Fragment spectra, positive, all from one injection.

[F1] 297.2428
279.2312 999 C18H31O2+ (loss of H2O)
297.2416 258 C18H33O3+ (precursor)
280.2349 183
127.1117 138 C8H15O+
135.1168 113 C10H15+
203.1290 106
121.1006 85 C9H13+
109.1012 85 C8H13+
113.0966 79 C7H13O+
261.2203 76 C18H29O+ (loss of 2 H2O)
139.1118 69 C9H15O+
81.0703 65 C6H9+
95.0845 50 C7H11+
What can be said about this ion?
The ion is C18H33O3+. Estimated probability 1.00. Retention 287 s.

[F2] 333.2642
279.2318 999 C18H31O2+ (loss of 3 H2O)
297.2424 215 C18H33O3+ (loss of 2 H2O)
280.2339 214
127.1117 102 C8H15O+
187.1334 102 C10H19O3+
81.0700 100 C6H9+
109.1010 96 C8H13+
201.1479 94 C11H21O3+
113.0955 83 C7H13O+
95.0861 82 C7H11+
203.1267 77 C10H19O4+
261.2198 72 C18H29O+ (loss of H8O4)
135.1173 67 C10H15+
121.1005 64 C9H13+
Which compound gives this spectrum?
Ion C18H37O5+, likely [M+H]+ of C18H36O5; structure open. Class: Fatty Acyls. Estimated probability 0.99. Retention 287 s.
Possible structures for C18H36O5 [M+H]+ (probability): 10,11,12-trihydroxyoctadecanoic acid, CCCCCCC(O)C(O)C(O)CCCCCCCCC(=O)O (0.09) | 9,11,12-trihydroxyoctadecanoic acid, CCCCCCC(O)C(O)CC(O)CCCCCCCC(=O)O (0.04) | 9,10,12-trihydroxyoctadecanoic acid, CCCCCCC(O)CC(O)C(O)CCCCCCCC(=O)O (0.04) | Isophloionolic acid, O=C(O)CCCCCCCC(O)C(O)CCCCCCCCO (0.03) | none of these (0.80)

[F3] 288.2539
288.2537 999 C16H34NO3+ (precursor)
270.2424 396 C16H32NO2+ (loss of H2O)
118.1225 394 C6H16NO+
144.1007 132 C7H14NO2+
83.0849 127 C6H11+
100.1126 119 C6H14N+
119.1264 65
252.2283 57
81.0699 49 C6H9+
271.2458 45
253.2204 33
127.1098 27
185.0950 25
217.1908 23
What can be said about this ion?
Ion C16H34NO3+, likely [M+H]+ of C16H33NO3; structure open. Class: Fatty Acyls. Estimated probability 0.94. Retention 287 s.

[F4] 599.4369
117.0905 999 C6H13O2+
175.1328 759 C9H19O3+
233.1744 385 C12H25O4+
599.4363 232 C30H63O11+ (precursor)
291.2162 180 C15H31O5+
349.2585 97 C18H37O6+
115.0746 88 C6H11O2+
118.0935 67
234.1792 59
425.3112 58 C21H45O8+
176.1354 54
407.3037 45
What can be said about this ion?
[M+H]+ of C30H62O11: PPG (10), CC(O)COC(C)COC(C)COC(C)COC(C)COC(C)COC(C)COC(C)COC(C)COC(C)CO, or an isomer much like it. Estimated probability 0.97. Retention 297 s.
Possible structures for C30H62O11 [M+H]+ (probability): PPG (10), CC(O)COC(C)COC(C)COC(C)COC(C)COC(C)COC(C)COC(C)COC(C)COC(C)CO (0.44) | CC(O)COC(C)COC(C)COC(C)COC(C)COCC(C)OCC(C)OCC(C)OCC(C)OCC(C)O (0.13) | none of these (0.43)

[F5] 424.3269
157.1228 999 C9H17O2+
407.2979 833 C21H43O7+ (loss of NH3)
99.0792 346 C6H11O+
424.3268 268 C21H46NO7+ (precursor)
215.1639 221 C12H23O3+
87.0426 212
408.3037 198
117.0908 193 C6H13O2+
158.1248 180
175.1321 144 C9H19O3+
115.0739 100
193.1536 56
216.1654 54
101.0949 44 C6H13O+
Best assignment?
Ion C21H46NO7+, likely [M+NH4]+ of C21H42O7; structure open. Class: Organooxygen compounds. Estimated probability 0.91. Retention 297 s.
Possible structures for C21H42O7 [M+NH4]+ (probability): C=CCOCC(C)OCC(C)OCC(C)OCC(C)OCC(C)OCC(C)O (0.48) | 1,5,9,13,17,21,25-heptaoxacyclooctacosane, C1COCCCOCCCOCCCOCCCOCCCOCCCOC1 (0.03) | none of these (0.49)

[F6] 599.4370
117.0908 999 C6H13O2+
175.1327 755 C9H19O3+
233.1745 387 C12H25O4+
599.4356 275 C30H63O11+ (precursor)
291.2156 172 C15H31O5+
176.1364 82
349.2591 81 C18H37O6+
118.0947 75
115.0753 56 C6H11O2+
234.1778 45
99.0798 42 C6H11O+
Annotation?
[M+H]+ of C30H62O11: PPG (10), CC(O)COC(C)COC(C)COC(C)COC(C)COC(C)COC(C)COC(C)COC(C)COC(C)CO, or an isomer much like it. Class: Organooxygen compounds. Estimated probability 0.97. Retention 299 s.
Possible structures for C30H62O11 [M+H]+ (probability): PPG (10), CC(O)COC(C)COC(C)COC(C)COC(C)COC(C)COC(C)COC(C)COC(C)COC(C)CO (0.44) | CC(O)COC(C)COC(C)COC(C)COC(C)COCC(C)OCC(C)OCC(C)OCC(C)OCC(C)O (0.13) | none of these (0.43)

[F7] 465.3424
157.1220 999 C9H17O2+
99.0802 674 C6H11O+
215.1645 200 C12H23O3+
117.0906 153 C6H13O2+
465.3413 116 C24H49O8+ (precursor)
115.0749 109 C6H11O2+
158.1255 97
175.1331 78 C9H19O3+
100.0865 58
101.0966 55 C6H13O+
Annotation?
The ion is C24H49O8+. Estimated probability 0.98. Retention 318 s.

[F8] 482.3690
157.1228 999 C9H17O2+
465.3448 762
87.0435 731 C4H7O2+
482.3666 665 C24H52NO8+ (precursor)
99.0812 471 C6H11O+
215.1643 358 C12H23O3+
466.3418 212
115.0724 180
233.1745 171 C12H25O4+
117.0889 144
101.0960 123 C6H13O+
273.2052 112
175.1327 107 C9H19O3+
145.0852 106 C7H13O3+
What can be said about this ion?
Ion C24H52NO8+, likely [M+NH4]+ of C24H48O8; structure open. Estimated probability 0.94. Retention 318 s.

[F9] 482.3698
87.0437 999 C4H7O2+
157.1218 724 C9H17O2+
465.3417 417 C24H49O8+ (loss of NH3)
99.0800 411 C6H11O+
482.3701 374 C24H52NO8+ (precursor)
215.1635 251 C12H23O3+
117.0896 190
175.1325 154 C9H19O3+
466.3435 132
145.0884 67
273.2037 44
115.0755 44 C6H11O2+
81.0699 42 C6H9+
216.1615 42
Annotation?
Ion C24H52NO8+, likely [M+NH4]+ of C24H48O8; structure open. Estimated probability 0.96. Retention 319 s.

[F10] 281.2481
281.2465 999 C18H33O2+ (precursor)
83.0857 294 C6H11+
95.0858 239 C7H11+
263.2379 196 C18H31O+ (loss of H2O)
245.2254 158 C18H29+ (loss of 2 H2O)
149.1329 140 C11H17+
97.0998 139
85.0652 122 C5H9O+
123.1175 121 C9H15+
107.0852 113 C8H11+
109.1005 103 C8H13+
265.2153 102 C17H29O2+ (loss of CH4)
81.0710 97
121.1009 97 C9H13+
Best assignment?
The ion is C18H33O2+. May be an in-source fragment. Estimated probability 1.00. Retention 321 s.

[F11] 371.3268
268.2639 999 C17H34NO+
371.3244 241 C21H43N2O3+ (precursor)
269.2669 217
281.2491 70
77.0066 49
95.0854 47 C7H11+
369.2275 43
Annotation?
The ion is C21H43N2O3+. Estimated probability 0.93. Retention 322 s.

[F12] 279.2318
279.2319 999 C18H31O2+ (precursor)
113.0954 193 C7H13O+
109.1013 158 C8H13+
95.0855 143 C7H11+
133.1015 106 C10H13+
245.2260 99
127.1121 91 C8H15O+
261.2134 84
263.2380 83
81.0708 63
83.0505 63
93.0700 63 C7H9+
91.0541 62 C7H7+
243.2119 57
Which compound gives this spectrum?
The ion is C18H31O2+. May be an in-source fragment. Estimated probability 1.00. Retention 327 s.

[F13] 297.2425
279.2320 999 C18H31O2+ (loss of H2O)
297.2418 318 C18H33O3+ (precursor)
280.2332 259
113.0960 250 C7H13O+
97.1019 171 C7H13+
109.1012 151 C8H13+
121.0992 142
95.0840 134
127.1101 125
137.1301 115
83.0855 108 C6H11+
281.2394 105
149.1343 93
179.1435 88 C12H19O+
Best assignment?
The ion is C18H33O3+. Estimated probability 1.00. Retention 327 s.

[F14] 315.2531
279.2322 999 C18H31O2+ (loss of 2 H2O)
280.2354 238
113.0954 188 C7H13O+
127.1115 177 C8H15O+
297.2437 140
95.0846 107 C7H11+
201.1479 96 C11H21O3+
81.0689 90 C6H9+
281.2491 88
135.1163 88 C10H15+
153.1267 86 C10H17O+
123.1172 78 C9H15+
149.1328 76 C11H17+
261.2191 75 C18H29O+ (loss of 3 H2O)
Annotation?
The ion is C18H35O4+. Estimated probability 1.00. Retention 327 s.

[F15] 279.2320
279.2324 999 C18H31O2+ (precursor)
113.0955 199 C7H13O+
95.0857 193 C7H11+
81.0705 112 C6H9+
109.1007 96 C8H13+
133.1000 87 C10H13+
135.1161 82 C10H15+
127.1119 81 C8H15O+
85.1008 77 C6H13+
261.2196 75 C18H29O+ (loss of H2O)
263.2349 64
149.1309 54
83.0855 50 C6H11+
195.1344 47
What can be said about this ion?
The ion is C18H31O2+. May be an in-source fragment. Estimated probability 1.00. Retention 327 s.

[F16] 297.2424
279.2319 999 C18H31O2+ (loss of H2O)
95.0855 259 C7H11+
297.2415 245 C18H33O3+ (precursor)
280.2328 204
113.0961 190 C7H13O+
135.1171 159 C10H15+
261.2194 140 C18H29O+ (loss of 2 H2O)
127.1096 118
85.1019 116 C6H13+
81.0698 108 C6H9+
111.1162 101 C8H15+
121.1004 96 C9H13+
233.2221 87
153.1276 85 C10H17O+
What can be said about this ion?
The ion is C18H33O3+. Estimated probability 1.00. Retention 328 s.

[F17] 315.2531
279.2313 999 C18H31O2+ (loss of 2 H2O)
113.0961 235 C7H13O+
280.2352 212
299.2565 140
297.2437 136
95.0857 135 C7H11+
261.2204 119 C18H29O+ (loss of 3 H2O)
127.1120 102 C8H15O+
81.0709 101
85.1014 100 C6H13+
201.1489 99 C11H21O3+
183.1393 98
123.1157 94 C9H15+
135.1173 92 C10H15+
What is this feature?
The ion is C18H35O4+. Estimated probability 1.00. Retention 328 s.

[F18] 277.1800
221.1175 999 C13H17O3+ (loss of C4H8)
165.0542 793 C9H9O3+
147.0439 410 C9H7O2+
277.1800 190 C17H25O3+ (precursor)
222.1207 168
203.1053 144 C13H15O2+ (loss of C4H10O)
119.0490 84 C8H7O+
148.0473 84
166.0554 72
259.1656 55
204.1101 49
219.1753 46 C15H23O+ (loss of C2H2O2)
Best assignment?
The ion is C17H25O3+. Estimated probability 1.00. Retention 335 s.

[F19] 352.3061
335.2784 999 C18H39O5+ (loss of NH3)
195.1227 321 C8H19O5+
89.0588 178
336.2807 171
133.0850 136
331.3034 97
85.1014 68 C6H13+
177.1125 55
313.2900 42
Annotation?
Ion C18H42NO5+, likely [M+NH4]+ of C18H38O5; structure open. Class: Organooxygen compounds. Estimated probability 0.95. Retention 338 s.
Possible structures for C18H38O5 [M+NH4]+ (probability): 2-[2-[2-(2-decoxyethoxy)ethoxy]ethoxy]ethanol, CCCCCCCCCCOCCOCCOCCOCCO (0.49) | 2-[2-[2-[2-(2-methylnonoxy)ethoxy]ethoxy]ethoxy]ethanol, CCCCCCCC(C)COCCOCCOCCOCCO (0.06) | 2-[2-[2-[2-(8-methylnonoxy)ethoxy]ethoxy]ethoxy]ethanol, CC(C)CCCCCCCOCCOCCOCCOCCO (0.06) | 2-[2-[2-[2-(2-propylheptoxy)ethoxy]ethoxy]ethoxy]ethanol, CCCCCC(CCC)COCCOCCOCCOCCO (0.04) | none of these (0.35)

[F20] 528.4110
528.4132 999 C26H58NO9+ (precursor)
511.3846 518 C26H55O9+ (loss of NH3)
133.0873 281
89.0600 187 C4H9O2+
177.1104 118
512.3799 105 C25H54NO9+ (loss of CH4)
371.2246 83 C16H35O9+
85.1045 66
221.1397 58 C13H19NO2+•
229.2169 58 C14H29O2+
273.2410 58 C16H33O3+
265.1639 43 C12H25O6+
83.0842 41
379.3023 37 C20H43O6+
Annotation?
The ion is C26H58NO9+. Class: Organooxygen compounds. Estimated probability 0.95. Retention 342 s.

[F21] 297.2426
279.2329 999 C18H31O2+ (loss of H2O)
297.2426 249 C18H33O3+ (precursor)
95.0855 175 C7H11+
280.2336 173
81.0688 103 C6H9+
261.2189 91
83.0863 76 C6H11+
153.0892 76
125.0971 75
203.1769 75
209.1500 73
169.1587 71 C11H21O+
85.0633 68
221.1901 67 C15H25O+ (loss of C3H8O2)
What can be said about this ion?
The ion is C18H33O3+. Estimated probability 1.00. Retention 346 s.

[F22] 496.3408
496.3401 999 C24H51NO7P+ (precursor)
184.0733 801 C5H15NO4P+
104.1080 155
124.9995 93 C2H6O4P+
481.3769 44
478.3355 41
Which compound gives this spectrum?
Level 3: LPC 16:0 | C24H50NO7P | [M+H]+. Retention 352 s.

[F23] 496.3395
496.3401 999 C24H51NO7P+ (precursor)
184.0737 611 C5H15NO4P+
104.1058 295 C5H14NO+
481.3672 193
249.1807 185
133.0835 154
193.1220 138 C12H17O2+
478.3315 101
214.2564 88
89.0578 77
221.1370 76
125.0008 74
381.1635 64
155.0107 63 C3H8O5P+
What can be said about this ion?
Fragments are those of a lysophosphatidylcholine. Mass fits LPC 16:0, C24H50NO7P, as [M+H]+. The spectrum gives chain length, not branching or attachment site. Retention 353 s.

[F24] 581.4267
157.1220 999 C9H17O2+
99.0805 517 C6H11O+
215.1644 270 C12H23O3+
117.0904 176 C6H13O2+
158.1256 109
115.0741 90 C6H11O2+
101.0956 85 C6H13O+
175.1330 75 C9H19O3+
581.4312 62 C30H61O10+ (precursor)
273.2008 51
159.1379 45 C9H19O2+
Annotation?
The ion is C30H61O10+. Class: Organooxygen compounds. Estimated probability 1.00. Retention 356 s.

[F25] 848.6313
848.6311 999 C42H90NO15+ (precursor)
117.0909 298 C6H13O2+
175.1319 161 C9H19O3+
233.1760 92 C15H23NO+•
131.0704 74 C6H11O3+
832.5974 40 C41H86NO15+ (loss of CH4)
831.6071 36 C42H87O15+ (loss of NH3)
99.0800 33 C6H11O+
234.1792 26
291.2185 26
176.1383 22
846.6123 19
349.2565 19 C18H37O6+
157.1239 17
Which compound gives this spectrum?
The ion is C42H90NO15+. Class: Organooxygen compounds. Estimated probability 0.96. Retention 361 s.

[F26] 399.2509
299.1622 999 C12H28O6P+ (piece *OP(=O)(OCCOCCCC)OCCOCCCC)
399.2509 997 C18H40O7P+ (precursor)
199.0728 724 C6H16O5P+
101.0954 322 C6H13O+ (piece *CCOCCCC)
300.1659 148
296.2930 135
83.0855 74 C6H11+
143.0105 68 C2H8O5P+
397.2930 58
379.3163 48
What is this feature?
Tri(butoxyethyl)phosphate, C18H39O7P, [M+H]+, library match (level 2). SMILES O(CCOCCCC)P(=O)(OCCOCCCC)OCCOCCCC. Compound class: Organic phosphoric acids and derivatives. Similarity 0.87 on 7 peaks. Retention 363 s.

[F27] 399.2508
299.1617 999 C12H28O6P+ (piece *OP(=O)(OCCOCCCC)OCCOCCCC)
399.2501 862 C18H40O7P+ (precursor)
199.0728 628 C6H16O5P+
101.0961 245 C6H13O+ (piece *CCOCCCC)
300.1678 115
143.0110 57 C2H8O5P+
Annotation?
[M+H]+, C18H39O7P, CCCCOCCOP(=O)(OCCOCCCC)OCCOCCCC, Tri(butoxyethyl)phosphate [level 2]. Retention 364 s.

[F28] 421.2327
421.2325 999 C18H39NaO7P+ (precursor)
321.1432 111 C12H27NaO6P+
146.9817 57 C2H5NaO4P+
221.0536 37 C6H15NaO5P+
203.0463 23
322.1454 12
323.1514 10
141.0900 6 C8H13O2+
401.2086 6
419.2766 6
327.2737 6
149.0252 6
195.1293 5
233.1728 5 C12H25O4+
Which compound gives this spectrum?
The ion is C18H39NaO7P+. Class: Organic phosphoric acids and derivatives. Estimated probability 1.00. Retention 364 s.

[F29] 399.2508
299.1613 999 C12H28O6P+ (piece *OP(=O)(OCCOCCCC)OCCOCCCC)
399.2505 697 C18H40O7P+ (precursor)
199.0726 595 C6H16O5P+
101.0962 220 C6H13O+ (piece *CCOCCCC)
300.1662 129
83.0852 48 C6H11+
Annotation?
C18H39O7P, seen as [M+H]+. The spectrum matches Tri(butoxyethyl)phosphate, CCCCOCCOP(=O)(OCCOCCCC)OCCOCCCC (MSI level 2). Regioisomers cannot be ruled out by MS2. Retention 365 s.

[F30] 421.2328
421.2328 999 C18H39NaO7P+ (precursor)
321.1451 142 C12H27NaO6P+
146.9825 86 C2H5NaO4P+
221.0549 50 C6H15NaO5P+
149.0227 18
219.1740 11
203.0456 11
419.3226 11
120.9690 10 C2H2O4P+
405.3160 9
323.1498 9
149.1357 9
321.0956 7
141.0944 7
What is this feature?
Level 3: C18H39O7P | [M+Na]+ | Tri(butoxyethyl)phosphate or isomer | C(COCCCC)OP(=O)(OCCOCCCC)OCCOCCCC. Belongs to Organic acids and derivatives / Organic phosphoric acids and derivatives. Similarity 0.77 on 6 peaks. Retention 365 s.

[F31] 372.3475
354.3380 999 C22H44NO2+ (loss of H2O)
355.3222 622 C22H43O3+ (loss of NH3)
336.3246 285 C22H42NO+ (loss of 2 H2O)
319.3002 197 C22H39O+ (loss of 2 H2O + NH3)
372.3467 167 C22H46NO3+ (precursor)
111.1172 158 C8H15+
337.3158 157
97.1010 155 C7H13+
356.3227 134
83.0853 118 C6H11+
123.1157 115 C9H15+
95.0859 104 C7H11+
81.0712 82
155.1428 78 C10H19O+
What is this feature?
Ion C22H46NO3+, likely [M+H]+ of C22H45NO3; structure open. Estimated probability 0.85. Retention 369 s.

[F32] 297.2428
279.2315 999 C18H31O2+ (loss of H2O)
109.1009 344 C8H13+
95.0855 311 C7H11+
280.2350 230
81.0703 201 C6H9+
282.2785 123
297.2384 108 C18H33O3+ (precursor)
123.1173 105 C9H15+
95.0481 102 C6H7O+
223.1687 78 C14H23O2+ (loss of C4H10O)
113.0965 78 C7H13O+
155.1037 67
85.1017 57 C6H13+
137.1313 54 C10H17+
What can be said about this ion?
The ion is C18H33O3+. Estimated probability 1.00. Retention 377 s.

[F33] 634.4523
634.4531 999 C33H64NO10+ (precursor)
242.2834 249 C16H36N+
617.4280 243 C33H61O10+ (loss of NH3)
89.0604 216 C4H9O2+
133.0847 130 C6H13O3+
291.2350 122
247.2072 87
618.4326 76
177.1113 76 C8H17O4+
553.2996 58
121.0640 55 C8H9O+
165.0933 55
243.2889 47
147.0812 39 C10H11O+
What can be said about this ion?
The ion is C33H64NO10+. Estimated probability 1.00. Retention 382 s.

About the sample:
Mass spectrometer: maXis
Study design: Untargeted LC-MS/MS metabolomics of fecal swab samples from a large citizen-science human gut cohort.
This injection: run type: blank
Project: AmericanGut3K dataset
